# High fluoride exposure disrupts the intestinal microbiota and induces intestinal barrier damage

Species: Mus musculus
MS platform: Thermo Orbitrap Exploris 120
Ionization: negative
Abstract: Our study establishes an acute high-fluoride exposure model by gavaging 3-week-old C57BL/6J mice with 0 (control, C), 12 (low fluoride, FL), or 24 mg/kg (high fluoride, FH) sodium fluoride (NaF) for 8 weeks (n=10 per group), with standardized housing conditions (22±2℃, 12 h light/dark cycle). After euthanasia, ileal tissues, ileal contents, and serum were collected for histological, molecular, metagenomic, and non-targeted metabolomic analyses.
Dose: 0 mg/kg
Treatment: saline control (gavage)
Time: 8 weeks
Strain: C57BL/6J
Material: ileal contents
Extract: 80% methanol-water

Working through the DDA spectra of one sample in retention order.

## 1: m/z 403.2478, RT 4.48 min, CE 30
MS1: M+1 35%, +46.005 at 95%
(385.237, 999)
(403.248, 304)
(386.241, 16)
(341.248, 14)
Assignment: C24H35O5-; most likely C24H36O5 as [M-H]-. No structure assigned. Estimated probability 0.96.
Peaks: 385.237 = C24H33O4- loss of H2O; 403.248 = C24H35O5- precursor

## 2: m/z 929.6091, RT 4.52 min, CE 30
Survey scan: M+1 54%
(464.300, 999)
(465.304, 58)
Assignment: Composition C52H85N2O12-; not identified further. This ion alone may not settle the call. Estimated probability 0.94.
Peaks: 464.300 = C26H42NO6-

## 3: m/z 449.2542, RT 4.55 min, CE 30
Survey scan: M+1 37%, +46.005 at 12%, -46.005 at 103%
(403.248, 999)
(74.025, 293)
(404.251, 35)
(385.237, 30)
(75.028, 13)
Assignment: Composition C25H37O7-; not identified further. Likely class: Steroids and steroid derivatives. Estimated probability 0.98.
Peaks: 403.248 = C24H35O5- loss of CH2O2

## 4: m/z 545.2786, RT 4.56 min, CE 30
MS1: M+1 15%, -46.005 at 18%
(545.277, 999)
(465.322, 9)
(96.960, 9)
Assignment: Composition C27H45O9S-; not identified further. Likely class: Steroids and steroid derivatives. Estimated probability 0.98.
Peaks: 96.960 = HO4S-; 465.322 = C27H45O6- loss of SO3; 545.277 = C27H45O9S- precursor

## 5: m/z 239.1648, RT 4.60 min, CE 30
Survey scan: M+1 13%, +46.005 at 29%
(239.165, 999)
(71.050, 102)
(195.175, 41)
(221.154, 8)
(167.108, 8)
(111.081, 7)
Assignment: Composition C14H23O3-; not identified further. Estimated probability 1.00.
Peaks: 71.050 = C4H7O-; 111.081 = C7H11O-; 167.108 = C10H15O2- loss of C4H8O; 195.175 = C13H23O- loss of CO2; 221.154 = C14H21O2- loss of H2O; 239.165 = C14H23O3- precursor

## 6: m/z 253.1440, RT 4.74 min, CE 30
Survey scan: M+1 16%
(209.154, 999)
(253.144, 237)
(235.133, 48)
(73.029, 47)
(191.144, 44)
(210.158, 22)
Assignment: C14H21O4-; most likely C14H22O4 as [M-H]-. No structure assigned. Estimated probability 0.99.
Peaks: 73.029 = C3H5O2-; 191.144 = C13H19O- loss of CH2O3; 209.154 = C13H21O2- loss of CO2; 235.133 = C14H19O3- loss of H2O; 253.144 = C14H21O4- precursor
Structure candidates for C14H22O4 [M-H]-, most likely first: 6-methyl-2-(4-methylpent-3-enyl)hept-2-enedioic acid, CC(C)=CCCC(=CCCC(C)C(=O)O)C(=O)O 9%; CC(=CCCC(C)C(=O)O)CCC=C(C)C(=O)O (in silico) 9%; 2,4,7,9-tetramethyldeca-2,8-dienedioic acid, CC(=CC(C)CCC(C)C=C(C)C(=O)O)C(=O)O 4%; other 78%

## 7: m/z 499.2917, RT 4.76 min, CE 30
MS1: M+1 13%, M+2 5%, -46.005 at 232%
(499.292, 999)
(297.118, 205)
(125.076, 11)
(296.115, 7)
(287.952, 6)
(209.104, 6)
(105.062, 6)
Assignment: Composition C26H43O9-; not identified further. May be an in-source fragment. Estimated probability 0.92.
Peaks: 297.118 = C11H21O9-; 499.292 = C26H43O9- precursor

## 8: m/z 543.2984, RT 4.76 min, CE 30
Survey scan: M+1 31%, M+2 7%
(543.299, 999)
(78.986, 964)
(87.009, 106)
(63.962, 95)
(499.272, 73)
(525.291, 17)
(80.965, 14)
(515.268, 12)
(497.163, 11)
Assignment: Level 4: C28H48O8S | [M-H]-.
Peaks: 78.986 = CH3O2S-; 87.009 = C3H3O3-; 499.272 = C26H43O7S- loss of C2H4O; 543.299 = C28H47O8S- precursor

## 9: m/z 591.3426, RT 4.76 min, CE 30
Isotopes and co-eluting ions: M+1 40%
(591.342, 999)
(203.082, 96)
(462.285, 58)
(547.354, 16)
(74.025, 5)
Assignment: C35H47N2O6-; most likely C35H48N2O6 as [M-H]-. No structure assigned. Estimated probability 0.99.
Peaks: 74.025 = C2H4NO2-; 203.082 = C11H11N2O2-; 462.285 = C26H40NO6-; 547.354 = C34H47N2O4- loss of CO2; 591.342 = C35H47N2O6- precursor
Structure candidates for C35H48N2O6 [M-H]-, most likely first: CC(CCC(=O)NC(Cc1c[nH]c2ccccc12)C(=O)O)C1CCC2C3C(O)CC4CC(O)CCC4(C)C3CC(=O)C12C (in silico) 10%; CC(CCC(=O)NC(Cc1c[nH]c2ccccc12)C(=O)O)C1CCC2C3C(=O)C(O)C4CC(O)CCC4(C)C3CCC12C (in silico) 3%; other 87%

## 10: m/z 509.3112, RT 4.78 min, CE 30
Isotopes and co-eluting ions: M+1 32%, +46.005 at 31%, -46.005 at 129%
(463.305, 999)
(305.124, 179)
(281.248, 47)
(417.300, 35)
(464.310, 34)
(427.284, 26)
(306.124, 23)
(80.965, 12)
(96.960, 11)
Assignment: Composition C28H45O8-; not identified further. Estimated probability 0.99.
Peaks: 281.248 = C18H33O2-; 305.124 = C13H21O8-; 463.305 = C27H43O6- loss of CH2O2

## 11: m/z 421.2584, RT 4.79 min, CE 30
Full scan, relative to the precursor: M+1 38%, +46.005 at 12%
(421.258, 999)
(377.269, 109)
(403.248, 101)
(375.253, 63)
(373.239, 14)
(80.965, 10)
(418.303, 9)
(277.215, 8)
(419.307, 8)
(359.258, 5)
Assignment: Composition C24H37O6-; not identified further. Estimated probability 0.99.
Peaks: 359.258 = C23H35O3- loss of CH2O3; 375.253 = C23H35O4- loss of CH2O2; 377.269 = C23H37O4- loss of CO2; 403.248 = C24H35O5- loss of H2O; 421.258 = C24H37O6- precursor

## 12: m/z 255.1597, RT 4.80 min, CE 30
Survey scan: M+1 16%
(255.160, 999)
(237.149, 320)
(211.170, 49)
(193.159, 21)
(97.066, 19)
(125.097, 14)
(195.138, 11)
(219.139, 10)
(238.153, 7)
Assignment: Composition C14H23O4-; not identified further. Likely class: Fatty Acyls. Estimated probability 1.00.
Peaks: 97.066 = C6H9O-; 125.097 = C8H13O-; 193.159 = C13H21O- loss of CH2O3; 211.170 = C13H23O2- loss of CO2; 237.149 = C14H21O3- loss of H2O; 255.160 = C14H23O4- precursor

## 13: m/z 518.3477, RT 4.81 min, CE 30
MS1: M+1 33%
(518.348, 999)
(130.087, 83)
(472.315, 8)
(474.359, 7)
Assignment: C30H48NO6-; most likely C30H49NO6 as [M-H]-. No structure assigned. Likely class: Steroids and steroid derivatives. Estimated probability 0.98.
Peaks: 130.087 = C6H12NO2-; 474.359 = C29H48NO4- loss of CO2; 518.348 = C30H48NO6- precursor

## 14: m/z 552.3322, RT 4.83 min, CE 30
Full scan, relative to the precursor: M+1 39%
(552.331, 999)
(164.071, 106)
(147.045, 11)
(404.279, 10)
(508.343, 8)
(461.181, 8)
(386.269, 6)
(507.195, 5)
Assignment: Composition C33H46NO6-; not identified further. Estimated probability 1.00.
Peaks: 147.045 = C9H7O2-; 164.071 = C9H10NO2-; 386.269 = C24H36NO3-; 404.279 = C24H38NO4-; 508.343 = C32H46NO4- loss of CO2; 552.331 = C33H46NO6- precursor

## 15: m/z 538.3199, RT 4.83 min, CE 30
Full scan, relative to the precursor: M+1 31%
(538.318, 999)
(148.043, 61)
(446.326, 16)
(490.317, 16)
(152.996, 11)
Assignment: Composition C29H48NO6S-; not identified further. Estimated probability 0.98.
Peaks: 148.043 = C5H10NO2S-; 446.326 = C27H44NO4- loss of C2H4O2S; 490.317 = C28H44NO6- loss of CH4S; 538.318 = C29H48NO6S- precursor

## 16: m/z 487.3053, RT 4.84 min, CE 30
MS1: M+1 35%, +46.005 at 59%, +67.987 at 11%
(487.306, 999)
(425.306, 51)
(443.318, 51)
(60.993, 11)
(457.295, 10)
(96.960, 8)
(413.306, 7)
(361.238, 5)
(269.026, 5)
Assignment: Composition C29H43O6-; not identified further. Estimated probability 0.99.
Peaks: 60.993 = CHO3-; 361.238 = C22H33O4-; 413.306 = C27H41O3- loss of C2H2O3; 425.306 = C28H41O3- loss of CH2O3; 457.295 = C28H41O5- loss of CH2O; 487.306 = C29H43O6- precursor

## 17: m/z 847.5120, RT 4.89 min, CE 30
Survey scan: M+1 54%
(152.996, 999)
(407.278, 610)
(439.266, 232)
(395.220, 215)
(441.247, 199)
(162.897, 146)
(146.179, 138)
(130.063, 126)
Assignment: Composition C48H76ClO10-; not identified further. This ion alone may not settle the call. Estimated probability 0.92.
Peaks: 152.996 = C4H6ClO4-; 395.220 = C19H36ClO6-; 407.278 = C24H39O5-

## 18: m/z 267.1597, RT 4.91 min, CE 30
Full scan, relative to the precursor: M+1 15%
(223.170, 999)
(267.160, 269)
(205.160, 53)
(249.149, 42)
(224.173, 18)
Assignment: C15H23O4-; most likely C15H24O4 as [M-H]-. No structure assigned. Estimated probability 0.99.
Peaks: 205.160 = C14H21O- loss of CH2O3; 223.170 = C14H23O2- loss of CO2; 249.149 = C15H21O3- loss of H2O; 267.160 = C15H23O4- precursor
